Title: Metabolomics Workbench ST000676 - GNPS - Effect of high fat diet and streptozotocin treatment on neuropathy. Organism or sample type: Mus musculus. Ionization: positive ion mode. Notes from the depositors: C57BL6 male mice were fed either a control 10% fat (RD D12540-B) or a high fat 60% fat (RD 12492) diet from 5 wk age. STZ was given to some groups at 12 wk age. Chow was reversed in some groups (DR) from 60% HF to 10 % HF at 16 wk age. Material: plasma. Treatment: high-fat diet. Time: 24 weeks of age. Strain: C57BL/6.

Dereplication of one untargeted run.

{"id": "F1", "rt_s": 170, "prec_mz": 357.3004, "z": "1+", "m_z": [357.300, 341.093, 340.358, 339.291, 283.264, 265.252, 247.241, 177.163, 165.166, 149.134, 139.116, 135.118, 121.100, 109.104, 107.086, 97.101, 95.086, 88.114, 83.087, 81.071, 69.071, 67.058], "height": [100, 3, 8, 84, 13, 62, 28, 3, 3, 4, 3, 14, 10, 3, 4, 4, 5, 3, 4, 6, 4, 3], "assignment": ["C21H41O4+ precursor", "", "", "C21H39O3+", "C18H35O2+", "C18H33O+", "C18H31+", "", "", "", "", "C10H15+", "C9H13+", "", "C8H11+", "C7H13+", "C7H11+", "", "", "C6H9+", "C5H9+", ""]}
Interpretation: Ion formula C21H41O4+; adduct and structure open. Estimated probability 1.00.

{"id": "F2", "rt_s": 239, "prec_mz": 311.2938, "z": "1+", "m_z": [311.295, 294.200, 277.180, 276.196, 269.155, 239.237, 228.901, 221.230, 221.117, 210.114, 137.132, 128.952, 123.117, 109.101, 95.085, 85.102, 83.085, 81.071, 71.086, 67.055, 57.072, 55.055], "height": [100, 10, 2, 3, 1, 18, 1, 1, 4, 1, 1, 1, 2, 3, 3, 2, 1, 2, 2, 1, 3, 1], "assignment": ["C20H39O2+ precursor", "", "", "", "", "C16H31O+", "", "", "", "", "C10H17+", "", "C9H15+", "C8H13+", "C7H11+", "C6H13+", "C6H11+", "C6H9+", "C5H11+", "C5H7+", "", "C4H7+"]}
Interpretation: Ion formula C20H39O2+; adduct and structure open. Estimated probability 0.94.
Ranked candidates for C20H40O3 [M+H-H2O]+: 3-hydroxybutyl hexadecanoate, CCCCCCCCCCCCCCCC(=O)OCCC(C)O, p=0.08; 2-hydroxybutyl hexadecanoate, CCCCCCCCCCCCCCCC(=O)OCC(O)CC, p=0.06; none of these, p=0.86

{"id": "F3", "rt_s": 270, "prec_mz": 461.3654, "z": "1+", "m_z": [461.366, 443.351, 425.344, 419.351, 415.359, 373.304, 233.110, 219.099, 217.119, 195.066, 179.070, 177.055, 159.078, 149.057, 71.059], "height": [100, 90, 15, 23, 2, 2, 3, 3, 6, 2, 9, 26, 2, 17, 3], "assignment": ["C29H49O4+ precursor", "C29H47O3+", "", "C27H47O3+", "", "", "", "", "", "", "C10H11O3+", "C10H9O3+", "", "", ""]}
Interpretation: Ion formula C29H49O4+; adduct and structure open. Estimated probability 0.99.
Ranked candidates for C29H48O4 [M+H]+: Cc1c(C)c2c(c(C(=O)O)c1O)CCC(C)(CCCC(C)CCCC(C)CCCC(C)C)O2, p=0.27; Cc1c(O)c(C)c(C(=O)O)c2c1CCC(C)(CCCC(C)CCCC(C)CCCC(C)C)O2, p=0.23; Cc1c(O)c(C(=O)O)c(C)c2c1CCC(C)(CCCC(C)CCCC(C)CCCC(C)C)O2 (in silico), p=0.05; CCCCCCCCCCCCCCCCC1(C)CCc2c(c(C)c(C)c(O)c2C(=O)O)O1, p=0.04; none of these, p=0.41

{"id": "F4", "rt_s": 318, "prec_mz": 802.5358, "z": "1+", "m_z": [802.545, 784.584, 740.515, 723.539, 701.563, 504.305, 184.073], "height": [100, 15, 2, 1, 3, 1, 13], "assignment": ["C46H77NO8P+ precursor", "", "C45H73O6P+•", "", "", "", "C5H15NO4P+"]}
Interpretation: Level 3: PC 38:8 | C46H76NO8P | [M+H]+.

{"id": "F5", "rt_s": 342, "prec_mz": 804.5592, "z": "1+", "m_z": [804.553, 801.988, 787.537, 745.470, 731.474, 621.480, 222.183, 221.180, 220.177, 219.174, 184.073, 124.999], "height": [100, 2, 5, 1, 1, 1, 1, 5, 11, 11, 18, 1], "assignment": ["C46H79NO8P+ precursor", "", "", "", "", "", "", "", "", "C15H23O+", "C5H15NO4P+", ""]}
Interpretation: Level 3: PC 38:7 | C46H78NO8P | [M+H]+.

{"id": "F6", "rt_s": 358, "prec_mz": 756.5555, "z": "1+", "m_z": [756.555, 754.147, 500.316, 496.340, 184.073, 125.000, 86.097], "height": [100, 4, 1, 1, 26, 2, 1], "assignment": ["C42H79NO8P+ precursor", "", "", "C24H51NO7P+", "C5H15NO4P+", "C2H6O4P+", ""]}
Interpretation: Level 3: PC 34:3 | C42H78NO8P | [M+H]+.

{"id": "F7", "rt_s": 438, "prec_mz": 658.5435, "z": "1+", "m_z": [658.541, 641.562, 641.516, 623.509, 593.384, 549.464, 361.278, 359.277, 359.253, 339.292, 337.274, 287.238, 285.226, 269.228, 267.210, 263.237, 203.178, 201.162, 187.148, 185.135, 175.146, 131.084], "height": [100, 2, 29, 12, 2, 2, 10, 2, 4, 28, 52, 6, 3, 3, 2, 1, 2, 1, 1, 1, 1, 1], "assignment": ["C41H72NO5+ precursor", "", "C41H69O5+", "", "", "", "C26H35N+•", "", "", "", "C21H37O3+", "C20H31O+", "", "C20H29+", "C20H27+", "", "", "", "", "", "", ""]}
Interpretation: Ion formula C41H72NO5+; adduct and structure open. Likely class: Glycerolipids. Estimated probability 1.00.

{"id": "F8", "rt_s": 458, "prec_mz": 808.6662, "z": "1+", "m_z": [790.656, 749.510, 721.477, 667.612, 667.585, 646.622, 628.605, 625.519, 610.595, 603.542, 264.270, 262.251, 184.072], "height": [100, 24, 3, 3, 4, 5, 45, 19, 9, 4, 9, 10, 17], "assignment": ["C48H88NO7+", "", "", "", "C41H79O6+", "", "C42H78NO2+", "", "C42H76NO+", "", "C18H34N+", "C18H32N+", "C9H12O4+•"]}
Interpretation: C48H90NO8+; most likely C48H89NO8 as [M+H]+. No structure assigned. Estimated probability 0.98.

{"id": "F9", "rt_s": 462, "prec_mz": 780.5946, "z": "1+", "m_z": [778.077, 762.604, 745.632, 721.475, 639.566, 512.321, 512.301, 466.348, 392.290, 389.305, 307.297, 184.073], "height": [3, 3, 6, 6, 41, 4, 7, 3, 53, 100, 4, 4], "assignment": ["", "", "", "", "", "", "", "", "C20H43NO4P+", "C25H41O3+", "", ""]}
Interpretation: Ion formula C45H83NO7P+; adduct and structure open. Likely class: Glycerophospholipids. Estimated probability 1.00.

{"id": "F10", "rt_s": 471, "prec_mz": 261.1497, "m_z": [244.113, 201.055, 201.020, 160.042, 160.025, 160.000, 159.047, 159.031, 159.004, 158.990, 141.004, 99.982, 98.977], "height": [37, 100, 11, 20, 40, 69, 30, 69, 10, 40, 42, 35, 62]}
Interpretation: Unknown.

{"id": "F11", "rt_s": 479, "prec_mz": 758.6060, "z": "1+", "m_z": [617.588, 184.073], "height": [100, 25], "assignment": ["C41H77O3+", "C5H15NO4P+"]}
Interpretation: Ion formula C43H85NO7P+; adduct and structure open. Likely class: Glycerophospholipids. Estimated probability 0.98.

{"id": "F12", "rt_s": 485, "prec_mz": 736.5889, "z": "1+", "m_z": [736.590, 719.560, 701.551, 371.359, 370.358, 369.352, 351.218, 333.207, 315.196, 161.129], "height": [64, 49, 4, 2, 4, 100, 20, 9, 5, 2], "assignment": ["C47H78NO5+ precursor", "C47H75O5+", "", "", "", "C27H45+", "C20H31O5+", "C20H29O4+", "C20H27O3+", ""]}
Interpretation: C47H78NO5+; most likely C47H74O5 as [M+NH4]+. No structure assigned. Likely class: Steroids and steroid derivatives. Estimated probability 0.94.

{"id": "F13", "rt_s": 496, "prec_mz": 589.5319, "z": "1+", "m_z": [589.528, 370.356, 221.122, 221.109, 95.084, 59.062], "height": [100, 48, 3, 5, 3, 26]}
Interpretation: Ion formula C37H69N2O3+; adduct and structure open. Another ion of the same compound would help confirm this. Estimated probability 0.95.

{"id": "F14", "rt_s": 527, "prec_mz": 679.5652, "z": "1+", "m_z": [679.572, 661.552, 619.187, 369.353, 311.223, 293.212], "height": [31, 5, 5, 100, 12, 19], "assignment": ["C45H75O4+ precursor", "C45H73O3+", "", "C27H45+", "C18H31O4+", "C18H29O3+"]}
Interpretation: Ion formula C45H75O4+; adduct and structure open. Estimated probability 0.98.

{"id": "F15", "rt_s": 530, "prec_mz": 718.5742, "z": "1+", "m_z": [701.553, 683.597, 616.185, 616.163, 445.365, 427.359, 369.351, 333.206], "height": [23, 29, 4, 2, 9, 9, 100, 15], "assignment": ["C47H73O4+", "", "", "", "C29H49O3+", "C29H47O2+", "C27H45+", "C20H29O4+"]}
Interpretation: C47H76NO4+; most likely C47H72O4 as [M+NH4]+. No structure assigned. Likely class: Steroids and steroid derivatives. Estimated probability 0.92.
Ranked candidates for C47H72O4 [M+NH4]+: CCCCC1CCC(c2ccc(OC(=O)CCC(=O)OC3CCC4(C)C(=CCC5C4CCC4(C)C(C(C)CCCC(C)C)CCC54)C3)cc2)CC1, p=0.15; CC(C)CCCC(C)C1CCC2C3CC=C4CC(OC(=O)CCCC=CCC5C=CC(=O)C5=CC=CCCCCCO)CCC4(C)C3CCC12C (in silico), p=0.05; none of these, p=0.80

{"id": "F16", "rt_s": 546, "prec_mz": 858.7352, "z": "1+", "m_z": [858.731, 840.570, 823.612, 799.519, 798.474, 793.556, 775.549, 763.508, 601.521, 184.073], "height": [100, 1, 1, 1, 1, 2, 1, 3, 1, 10], "assignment": ["C50H101NO7P+ precursor", "", "", "", "", "", "", "", "", "C5H15NO4P+"]}
Interpretation: ether phosphatidylcholine; PC O-42:1; C50H100NO7P; [M+H]+.

{"id": "F17", "rt_s": 550, "prec_mz": 664.6597, "z": "1+", "m_z": [664.662, 647.545, 646.649, 629.542, 628.637, 616.643, 608.397, 552.337, 496.270, 369.352, 282.279, 279.195, 264.267, 252.266], "height": [30, 9, 100, 2, 8, 2, 4, 2, 2, 12, 5, 3, 27, 3], "assignment": ["C43H86NO3+ precursor", "", "C43H84NO2+", "", "C43H82NO+", "", "", "", "", "", "C18H36NO+", "", "C18H34N+", ""]}
Interpretation: C43H86NO3+; most likely C43H85NO3 as [M+H]+. No structure assigned. Likely class: Sphingolipids. Estimated probability 0.97.

{"id": "F18", "rt_s": 560, "prec_mz": 728.5973, "z": "1+", "m_z": [711.574, 369.352, 343.226, 233.228, 161.133, 135.117], "height": [84, 100, 33, 2, 3, 2], "assignment": ["", "C27H45+", "", "", "", ""]}
Interpretation: Ion formula C47H79NNaO3+; adduct and structure open. Another ion of the same compound would help confirm this. Estimated probability 0.97.

{"id": "F19", "rt_s": 565, "prec_mz": 319.2274, "z": "1+", "m_z": [319.226, 301.217, 283.206, 235.169, 217.158, 205.123, 203.144, 191.143, 187.112, 185.131, 169.100, 163.112, 161.096, 151.111, 147.080, 143.085, 129.069, 121.064, 119.085, 117.069, 99.081, 91.054], "height": [100, 36, 11, 6, 12, 7, 7, 6, 10, 9, 7, 7, 7, 15, 5, 7, 5, 9, 8, 8, 7, 6], "assignment": ["C20H31O3+ precursor", "C20H29O2+", "C20H27O+", "C15H23O2+", "C15H21O+", "C13H17O2+", "C14H19O+", "C13H19O+", "C13H15O+", "C14H17+", "", "C11H15O+", "C11H13O+", "C10H15O+", "C10H11O+", "C11H11+", "C10H9+", "C8H9O+", "C9H11+", "C9H9+", "C6H11O+", "C7H7+"]}
Interpretation: Ion formula C20H31O3+; adduct and structure open. Estimated probability 1.00.

{"id": "F20", "rt_s": 570, "prec_mz": 295.2273, "z": "1+", "m_z": [295.226, 277.217, 259.206, 235.172, 231.216, 179.142, 163.111, 161.135, 151.112, 149.132, 149.024, 135.116, 133.100, 121.100, 119.085, 107.086, 105.070, 99.081, 95.086, 93.071, 81.069, 79.055], "height": [42, 100, 4, 2, 3, 28, 2, 4, 7, 3, 4, 8, 4, 4, 3, 4, 3, 4, 3, 5, 5, 2], "assignment": ["C18H31O3+ precursor", "C18H29O2+", "C18H27O+", "", "", "C12H19O+", "", "", "C10H15O+", "", "", "C10H15+", "C10H13+", "", "", "", "", "", "", "C7H9+", "C6H9+", ""]}
Interpretation: Ion formula C18H31O3+; adduct and structure open. Estimated probability 1.00.
